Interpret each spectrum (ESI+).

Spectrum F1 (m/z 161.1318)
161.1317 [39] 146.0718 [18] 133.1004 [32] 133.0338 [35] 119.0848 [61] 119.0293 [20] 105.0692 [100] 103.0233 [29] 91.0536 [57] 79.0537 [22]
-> The ion is C12H17+. Confidence 0.99. Eluted at 42 s.
Peaks: 161.1317 precursor; 133.1004 C10H13+; 119.0848 C9H11+; 105.0692 C8H9+; 91.0536 C7H7+; 79.0537 C6H7+

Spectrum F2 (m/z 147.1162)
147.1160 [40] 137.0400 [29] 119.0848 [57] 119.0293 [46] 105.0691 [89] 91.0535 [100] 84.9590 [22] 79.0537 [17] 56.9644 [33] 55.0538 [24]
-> The ion is C11H15+. Confidence 0.99. Eluted at 44 s.
Peaks: 147.1160 precursor; 119.0848 C9H11+; 105.0691 C8H9+; 91.0535 C7H7+; 79.0537 C6H7+; 55.0538 C4H7+

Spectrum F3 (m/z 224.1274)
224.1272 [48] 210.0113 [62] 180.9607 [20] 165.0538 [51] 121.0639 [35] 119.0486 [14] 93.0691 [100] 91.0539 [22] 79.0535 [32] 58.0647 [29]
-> The ion is C12H18NO3+. Confidence 1.00. Eluted at 44 s.
Chance of each structure for C12H18NO3 [M]+: 0.10 tyrosine betaine, C[N+](C)(C)C(Cc1ccc(O)cc1)C(=O)O; 0.05 C[N+](C)(C)CC(OC(=O)O)c1ccccc1 (in silico); 0.85 none of these
Peaks: 224.1272 precursor; 165.0538 C9H9O3+; 121.0639 C8H9O+; 119.0486 C8H7O+; 93.0691 C7H9+; 91.0539 C7H7+; 79.0535 C6H7+; 58.0647 C3H8N+

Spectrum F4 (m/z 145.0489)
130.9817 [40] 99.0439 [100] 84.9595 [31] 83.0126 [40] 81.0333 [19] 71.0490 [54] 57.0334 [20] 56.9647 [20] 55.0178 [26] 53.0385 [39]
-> The ion is C6H9O4+. Confidence 1.00. Eluted at 44 s.
Peaks: 99.0439 C5H7O2+; 83.0126 C4H3O2+; 81.0333 C5H5O+; 71.0490 C4H7O+; 57.0334 C3H5O+; 55.0178 C3H3O+; 53.0385 C4H5+

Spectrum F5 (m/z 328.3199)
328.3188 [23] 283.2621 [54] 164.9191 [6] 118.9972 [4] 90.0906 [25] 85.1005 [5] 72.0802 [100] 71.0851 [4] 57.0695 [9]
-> Ion C20H42NO2+, likely [M+H]+ of C20H41NO2; structure open. Class: Fatty Acyls. Confidence 0.96. Eluted at 45 s.
Chance of each structure for C20H41NO2 [M+H]+: 0.16 2-(dimethylamino)ethyl hexadecanoate, CCCCCCCCCCCCCCCC(=O)OCCN(C)C; 0.09 1-(dimethylamino)ethyl hexadecanoate, CCCCCCCCCCCCCCCC(=O)OC(C)N(C)C; 0.75 none of these
Peaks: 328.3188 precursor; 283.2621 C18H35O2+; 90.0906 C4H12NO+; 85.1005 C6H13+; 72.0802 C4H10N+; 71.0851 C5H11+; 57.0695 C4H9+

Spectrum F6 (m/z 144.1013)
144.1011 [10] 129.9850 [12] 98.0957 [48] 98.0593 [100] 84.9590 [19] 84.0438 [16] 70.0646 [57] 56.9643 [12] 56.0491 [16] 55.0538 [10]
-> The ion is C7H14NO2+. Possibly formed in the source. Confidence 0.99. Eluted at 46 s.
Peaks: 144.1011 precursor; 98.0957 C6H12N+; 98.0593 C5H8NO+; 84.0438 C4H6NO+; 70.0646 C4H8N+; 56.0491 C3H6N+; 55.0538 C4H7+

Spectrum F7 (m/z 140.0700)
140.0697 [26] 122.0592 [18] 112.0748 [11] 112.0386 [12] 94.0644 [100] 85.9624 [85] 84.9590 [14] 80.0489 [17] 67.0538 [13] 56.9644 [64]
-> The ion is C7H10NO2+. Confidence 1.00. Eluted at 47 s.
Chance of each structure: 0.07 deferiprone, Cc1c(O)c(=O)ccn1C as [M+H]+; 0.06 5-(hydroxymethyl)-1-methylpyrrole-2-carbaldehyde, Cn1c(C=O)ccc1CO as [M+H]+; 0.03 1,4-dimethylpyridin-1-ium-2,3-diol, Cc1cc[n+](C)c(O)c1O as [M+H]+; 0.84 none of these
Peaks: 140.0697 precursor; 122.0592 C7H8NO+; 112.0748 C6H10NO+; 112.0386 C5H6NO2+; 94.0644 C6H8N+; 80.0489 C5H6N+; 67.0538 C5H7+

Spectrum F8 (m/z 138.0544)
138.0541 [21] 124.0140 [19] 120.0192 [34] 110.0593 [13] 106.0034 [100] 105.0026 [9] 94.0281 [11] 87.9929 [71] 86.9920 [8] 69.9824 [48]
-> The ion is C7H8NO2+. Confidence 0.98. Eluted at 47 s.
Peaks: 138.0541 precursor; 120.0192 C7H4O2+•; 110.0593 C6H8NO+; 94.0281 C5H4NO+

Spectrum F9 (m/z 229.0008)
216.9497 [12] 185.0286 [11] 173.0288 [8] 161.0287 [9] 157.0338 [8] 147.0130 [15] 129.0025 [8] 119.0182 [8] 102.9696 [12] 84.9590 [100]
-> No confident match or formula. Eluted at 47 s.

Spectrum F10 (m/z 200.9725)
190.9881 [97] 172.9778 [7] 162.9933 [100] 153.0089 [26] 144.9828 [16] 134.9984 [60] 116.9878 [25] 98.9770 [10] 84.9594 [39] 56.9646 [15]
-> Unknown. Eluted at 48 s.

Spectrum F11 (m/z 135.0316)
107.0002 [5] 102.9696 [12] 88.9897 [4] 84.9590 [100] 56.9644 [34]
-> Unassigned. Eluted at 50 s.

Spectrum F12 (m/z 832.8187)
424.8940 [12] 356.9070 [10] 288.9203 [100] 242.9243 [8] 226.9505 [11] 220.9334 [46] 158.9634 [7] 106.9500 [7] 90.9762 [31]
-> Not annotated. Eluted at 56 s.

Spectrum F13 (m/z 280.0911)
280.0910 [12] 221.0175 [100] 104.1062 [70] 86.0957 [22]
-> Level 2: Glycero-3-phosphocholine | C8H20NO6P | [M+Na]+ | P(=O)([O-])(OCC[N+](C)(C)C)OCC(O)CO. Class: Lipids and lipid-like molecules / Glycerophospholipids. Eluted at 61 s.
Peaks: 280.0910 precursor; 221.0175 C5H11NaO6P+ from *CCOP(=O)([O-])OCC(O)CO; 104.1062 C5H14NO+ choline; 86.0957 C5H12N+

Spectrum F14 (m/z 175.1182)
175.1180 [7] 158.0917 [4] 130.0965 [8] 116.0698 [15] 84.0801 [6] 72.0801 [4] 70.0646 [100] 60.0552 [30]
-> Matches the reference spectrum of Arginine. Formula C6H14N4O2, ion [M+H]+, structure NC(N)=NCCCC(N)C(=O)O. Class: Carboxylic acids and derivatives. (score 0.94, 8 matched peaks). Eluted at 61 s.
Peaks: 175.1180 precursor; 158.0917 C6H12N3O2+; 130.0965 C5H12N3O+; 116.0698 C5H10NO2+ from *CCCC(N)C(=O)O; 72.0801 C4H10N+; 70.0646 C4H8N+

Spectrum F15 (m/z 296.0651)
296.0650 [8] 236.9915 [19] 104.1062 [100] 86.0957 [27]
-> Glycero-3-phosphocholine, C[N+](C)(C)CCOP(=O)([O-])OCC(O)CO; C8H20NO6P, [M+K]+. No standard was run. Class: Glycerophospholipids. Confidence 0.95. Eluted at 61 s.
Chance of each structure for C8H20NO6P [M+K]+: 0.95 Glycero-3-phosphocholine, C[N+](C)(C)CCOP(=O)([O-])OCC(O)CO; 0.05 none of these
Peaks: 296.0650 precursor; 236.9915 C5H11KO6P+ from *CCOP(=O)([O-])OCC(O)CO; 104.1062 C5H14NO+ choline; 86.0957 C5H12N+

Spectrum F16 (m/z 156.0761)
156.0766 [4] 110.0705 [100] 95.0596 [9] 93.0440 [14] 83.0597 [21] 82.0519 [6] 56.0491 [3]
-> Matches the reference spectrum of histidine. Formula C6H9N3O2, ion [M+H]+, structure NC(Cc1cnc[nH]1)C(=O)O. Belongs to Organic acids and derivatives > Carboxylic acids and derivatives. Eluted at 61 s.
Peaks: 156.0766 precursor; 110.0705 C5H8N3+ histidine immonium; 95.0596 C5H7N2+; 93.0440 C5H5N2+; 83.0597 C4H7N2+ from *Cc1cnc[nH]1; 56.0491 C3H6N+

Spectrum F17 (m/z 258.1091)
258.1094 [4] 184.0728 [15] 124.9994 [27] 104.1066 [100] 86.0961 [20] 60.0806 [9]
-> Neutral formula C8H20NO6P ([M+H]+); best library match Glycero-3-phosphocholine, SMILES C[N+](C)(C)CCOP(=O)([O-])OCC(O)CO. Compound class: Lipids and lipid-like molecules > Glycerophospholipids. Eluted at 62 s.
Peaks: 258.1094 precursor; 184.0728 C5H15NO4P+; 124.9994 C2H6O4P+; 104.1066 C5H14NO+; 86.0961 C5H12N+; 60.0806 C3H10N+

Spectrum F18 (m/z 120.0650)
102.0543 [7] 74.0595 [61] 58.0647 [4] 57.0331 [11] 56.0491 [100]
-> Ion C4H10NO3+, likely [M+H]+ of C4H9NO3; structure open. Class: Carboxylic acids and derivatives. Confidence 0.99. Eluted at 62 s.
Chance of each structure for C4H9NO3 [M+H]+: 0.16 threonine, CC(O)C(N)C(=O)O; 0.84 none of these
Peaks: 102.0543 C4H8NO2+; 74.0595 C3H8NO+; 57.0331 C3H5O+; 56.0491 C3H6N+

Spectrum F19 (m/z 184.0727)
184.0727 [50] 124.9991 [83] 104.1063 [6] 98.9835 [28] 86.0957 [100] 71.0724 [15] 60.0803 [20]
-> Level 2: Phosphocholine | C5H15NO4P | [M]+ | C[N+](C)(C)CCOP(=O)(O)O. Compound class: Organic nitrogen compounds / Organonitrogen compounds. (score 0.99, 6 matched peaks). Eluted at 62 s.
Peaks: 184.0727 precursor; 124.9991 C2H6O4P+; 104.1063 C5H14NO+ choline; 98.9835 H4O4P+; 86.0957 C5H12N+; 60.0803 C3H10N+ protonated trimethylamine

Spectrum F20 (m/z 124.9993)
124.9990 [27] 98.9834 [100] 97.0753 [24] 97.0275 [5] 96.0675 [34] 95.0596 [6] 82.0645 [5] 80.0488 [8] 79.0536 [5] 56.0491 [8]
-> The ion is C2H6O4P+. Possibly formed in the source. Confidence 0.98. Eluted at 64 s.
Peaks: 124.9990 precursor; 98.9834 H4O4P+

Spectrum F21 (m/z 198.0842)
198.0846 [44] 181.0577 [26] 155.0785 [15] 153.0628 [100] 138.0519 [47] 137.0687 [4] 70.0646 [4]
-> [M+Na]+, C6H13N3O3, NC(=O)NCCCC(N)C(=O)O, Citrulline [level 2]. Class: Organic acids and derivatives / Carboxylic acids and derivatives. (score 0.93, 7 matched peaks). Eluted at 64 s.
Peaks: 198.0846 precursor; 181.0577 C6H10N2NaO3+; 155.0785 C5H12N2NaO2+; 153.0628 C5H10N2NaO2+; 138.0519 C5H9NNaO2+

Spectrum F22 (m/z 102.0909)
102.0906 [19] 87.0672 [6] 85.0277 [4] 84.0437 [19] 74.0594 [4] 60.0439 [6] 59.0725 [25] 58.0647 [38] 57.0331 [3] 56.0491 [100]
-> The ion is C5H12NO+. Possibly formed in the source. Confidence 1.00. Eluted at 65 s.
Peaks: 102.0906 precursor; 60.0439 C2H6NO+; 58.0647 C3H8N+; 56.0491 C3H6N+

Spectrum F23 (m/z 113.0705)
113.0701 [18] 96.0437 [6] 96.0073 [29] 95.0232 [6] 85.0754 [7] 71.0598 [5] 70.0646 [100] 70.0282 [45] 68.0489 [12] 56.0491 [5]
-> The ion is C5H9N2O+. Possibly formed in the source. Confidence 0.99. Eluted at 65 s.
Peaks: 113.0701 precursor; 96.0437 C5H6NO+; 85.0754 C4H9N2+; 71.0598 C3H7N2+; 70.0646 C4H8N+; 70.0282 C3H4NO+; 68.0489 C4H6N+; 56.0491 C3H6N+

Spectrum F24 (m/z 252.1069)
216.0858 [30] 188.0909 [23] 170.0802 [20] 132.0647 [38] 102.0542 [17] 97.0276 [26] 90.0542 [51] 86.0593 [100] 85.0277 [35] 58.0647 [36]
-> The ion is C9H18NO7+. Confidence 1.00. Eluted at 66 s.
Peaks: 216.0858 C9H14NO5+; 188.0909 C8H14NO4+; 170.0802 C8H12NO3+; 132.0647 C5H10NO3+; 102.0542 C4H8NO2+; 97.0276 C5H5O2+; 90.0542 C3H8NO2+; 86.0593 C4H8NO+; 85.0277 C4H5O2+; 58.0647 C3H8N+

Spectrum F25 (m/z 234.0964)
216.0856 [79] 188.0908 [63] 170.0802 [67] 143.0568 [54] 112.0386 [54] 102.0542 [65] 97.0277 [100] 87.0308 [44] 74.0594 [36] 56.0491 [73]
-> The ion is C9H16NO6+. Class: Carboxylic acids and derivatives. Confidence 1.00. Eluted at 66 s.
Peaks: 216.0856 C9H14NO5+; 188.0908 C8H14NO4+; 170.0802 C8H12NO3+; 112.0386 C5H6NO2+; 102.0542 C4H8NO2+; 97.0277 C5H5O2+; 74.0594 C3H8NO+; 56.0491 C3H6N+

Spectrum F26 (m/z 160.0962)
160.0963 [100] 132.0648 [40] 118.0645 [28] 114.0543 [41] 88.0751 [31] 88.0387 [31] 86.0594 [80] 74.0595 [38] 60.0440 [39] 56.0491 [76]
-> The ion is C7H14NO3+. Confidence 0.99. Eluted at 66 s.
Peaks: 160.0963 precursor; 132.0648 C5H10NO3+; 114.0543 C5H8NO2+; 88.0751 C4H10NO+; 88.0387 C3H6NO2+; 86.0594 C4H8NO+; 74.0595 C3H8NO+; 60.0440 C2H6NO+; 56.0491 C3H6N+

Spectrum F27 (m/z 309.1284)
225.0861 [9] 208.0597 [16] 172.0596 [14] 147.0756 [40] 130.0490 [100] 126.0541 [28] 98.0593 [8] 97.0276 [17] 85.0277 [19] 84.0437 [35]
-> Ion C11H21N2O8+, likely [M+H]+ of C11H20N2O8; structure open. Class: Carboxylic acids and derivatives. Confidence 0.98. Eluted at 67 s.
Chance of each structure for C11H20N2O8 [M+H]+: 0.12 NC(=O)CCC(NCC1(O)OCC(O)C(O)C1O)C(=O)O; 0.10 NC(=O)CCC(NCC(=O)C(O)C(O)C(O)CO)C(=O)O; 0.09 NC(=O)CCC(NC(C=O)C(O)C(O)C(O)CO)C(=O)O (in silico); 0.05 NC(=O)CCC(NC1OC(CO)C(O)C(O)C1O)C(=O)O; 0.64 none of these
Peaks: 225.0861 C10H13N2O4+; 208.0597 C10H10NO4+; 172.0596 C7H10NO4+; 147.0756 C5H11N2O3+; 130.0490 C5H8NO3+; 126.0541 C6H8NO2+; 98.0593 C5H8NO+; 97.0276 C5H5O2+; 85.0277 C4H5O2+; 84.0437 C4H6NO+

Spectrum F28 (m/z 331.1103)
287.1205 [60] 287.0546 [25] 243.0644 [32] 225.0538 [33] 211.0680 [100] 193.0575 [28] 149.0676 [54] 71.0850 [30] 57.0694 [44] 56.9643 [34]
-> Ion C11H20N2NaO8+, likely [M+Na]+ of C11H20N2O8; structure open. Confidence 0.91. Eluted at 67 s.
Chance of each structure for C11H20N2O8 [M+Na]+: 0.18 NC(=O)CCC(NC(C=O)C(O)C(O)C(O)CO)C(=O)O (in silico); 0.82 none of these
Peaks: 211.0680 C7H12N2NaO4+; 193.0575 C7H10N2NaO3+; 149.0676 C6H10N2NaO+; 71.0850 C5H11+; 57.0694 C4H9+

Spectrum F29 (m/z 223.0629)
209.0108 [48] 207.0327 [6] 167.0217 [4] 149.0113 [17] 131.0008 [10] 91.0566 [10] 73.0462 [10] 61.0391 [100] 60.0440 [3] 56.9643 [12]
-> No annotation. Eluted at 68 s.

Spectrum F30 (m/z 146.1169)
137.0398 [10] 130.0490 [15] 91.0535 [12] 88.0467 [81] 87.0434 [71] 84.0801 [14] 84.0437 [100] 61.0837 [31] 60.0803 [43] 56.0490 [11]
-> The ion is C7H16NO2+. Confidence 1.00. Eluted at 68 s.
Chance of each structure for C7H16NO2 [M]+: 0.06 Acetylcholine, CC(=O)OCC[N+](C)(C)C; 0.04 Deoxycarnitine, C[N+](C)(C)CCCC(=O)O; 0.03 2-formyloxypropyl(trimethyl)azanium, CC(C[N+](C)(C)C)OC=O; 0.87 none of these
Peaks: 87.0434 C4H7O2+; 84.0801 C5H10N+; 84.0437 C4H6NO+; 60.0803 C3H10N+; 56.0490 C3H6N+

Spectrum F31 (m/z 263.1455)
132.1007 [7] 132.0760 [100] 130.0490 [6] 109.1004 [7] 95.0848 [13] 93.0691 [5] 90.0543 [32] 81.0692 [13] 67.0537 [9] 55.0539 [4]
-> The ion is C8H19N6O4+. Confidence 0.94. Eluted at 70 s.
Peaks: 132.0760 C4H10N3O2+; 130.0490 C5H8NO3+; 90.0543 C3H8NO2+; 55.0539 C4H7+

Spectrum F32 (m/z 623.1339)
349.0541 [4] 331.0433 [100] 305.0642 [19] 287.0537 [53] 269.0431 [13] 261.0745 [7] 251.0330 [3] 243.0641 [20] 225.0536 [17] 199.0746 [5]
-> No confident match or formula. Eluted at 70 s.

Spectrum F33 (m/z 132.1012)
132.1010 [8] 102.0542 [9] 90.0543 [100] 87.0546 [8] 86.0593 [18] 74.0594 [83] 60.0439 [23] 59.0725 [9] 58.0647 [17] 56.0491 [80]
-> Ion C6H14NO2+, likely [M+H]+ of C6H13NO2; structure open. Class: Carboxylic acids and derivatives. Confidence 0.90. Eluted at 71 s.
Peaks: 132.1010 precursor; 102.0542 C4H8NO2+; 90.0543 C3H8NO2+; 86.0593 C4H8NO+; 74.0594 C3H8NO+; 60.0439 C2H6NO+; 58.0647 C3H8N+; 56.0491 C3H6N+

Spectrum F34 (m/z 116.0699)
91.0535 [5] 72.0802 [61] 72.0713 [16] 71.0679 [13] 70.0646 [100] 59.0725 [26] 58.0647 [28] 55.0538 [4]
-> The ion is C5H10NO2+. Class: Carboxylic acids and derivatives. Possibly formed in the source. Confidence 1.00. Eluted at 71 s.
Peaks: 72.0802 C4H10N+; 70.0646 C4H8N+; 58.0647 C3H8N+; 55.0538 C4H7+

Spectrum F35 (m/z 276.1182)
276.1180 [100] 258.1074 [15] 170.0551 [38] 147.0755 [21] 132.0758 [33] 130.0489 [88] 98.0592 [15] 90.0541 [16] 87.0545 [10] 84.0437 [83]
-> The ion is C10H18N3O6+. Class: Carboxylic acids and derivatives. Confidence 0.99. Eluted at 71 s.
Peaks: 276.1180 precursor; 258.1074 C10H16N3O5+; 170.0551 C6H8N3O3+; 147.0755 C5H11N2O3+; 132.0758 C4H10N3O2+; 130.0489 C5H8NO3+; 98.0592 C5H8NO+; 90.0541 C3H8NO2+; 87.0545 C3H7N2O+; 84.0437 C4H6NO+

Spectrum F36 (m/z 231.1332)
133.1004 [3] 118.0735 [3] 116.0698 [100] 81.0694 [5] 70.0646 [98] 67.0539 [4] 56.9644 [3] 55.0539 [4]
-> The ion is C10H19N2O4+. Class: Carboxylic acids and derivatives. Confidence 1.00. Eluted at 72 s.
Peaks: 116.0698 C5H10NO2+; 81.0694 C6H9+; 70.0646 C4H8N+; 55.0539 C4H7+

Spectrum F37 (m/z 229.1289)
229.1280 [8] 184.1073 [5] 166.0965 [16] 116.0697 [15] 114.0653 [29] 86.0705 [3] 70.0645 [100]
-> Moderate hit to N(delta)-(5-Methyl-4-oxo-2-imidazolin-2-yl)ornithine, CC1N=C(NCCCC(N)C(=O)O)NC1=O; C9H16N4O3 as [M+H]+. The formula is firmer than the structure. Alternative with the same formula: Cc1[nH]c(NCCCC(N)C(=O)O)nc1O. Compound class: Organic acids and derivatives > Carboxylic acids and derivatives. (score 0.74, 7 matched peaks). Eluted at 72 s.
Peaks: 229.1280 precursor; 184.1073 C8H14N3O2+; 166.0965 C8H12N3O+; 116.0697 C5H10NO2+; 114.0653 C4H8N3O+; 86.0705 C3H8N3+; 70.0645 C4H8N+

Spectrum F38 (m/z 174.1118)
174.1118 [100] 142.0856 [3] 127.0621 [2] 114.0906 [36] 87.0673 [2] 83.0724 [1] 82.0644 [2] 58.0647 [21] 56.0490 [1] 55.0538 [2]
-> The ion is C8H16NO3+. Confidence 1.00. Eluted at 73 s.
Chance of each structure for C8H16NO3 [M]+: 0.12 COC(=O)C1CC(O)C[N+]1(C)C (in silico); 0.07 COC(=O)C1C(O)CC[N+]1(C)C (in silico); 0.81 none of these
Peaks: 174.1118 precursor; 142.0856 C7H12NO2+; 114.0906 C6H12NO+; 82.0644 C5H8N+; 58.0647 C3H8N+; 55.0538 C4H7+

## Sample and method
Species: Homo sapiens
MS platform: Orbitrap Fusion Lumos
Group: suite 3 material C
Method: C18 HSS T3, positive mode
Extract: cold ethanol protein precipitation
Material: plasma (NIST RM 8231 suite)
Project: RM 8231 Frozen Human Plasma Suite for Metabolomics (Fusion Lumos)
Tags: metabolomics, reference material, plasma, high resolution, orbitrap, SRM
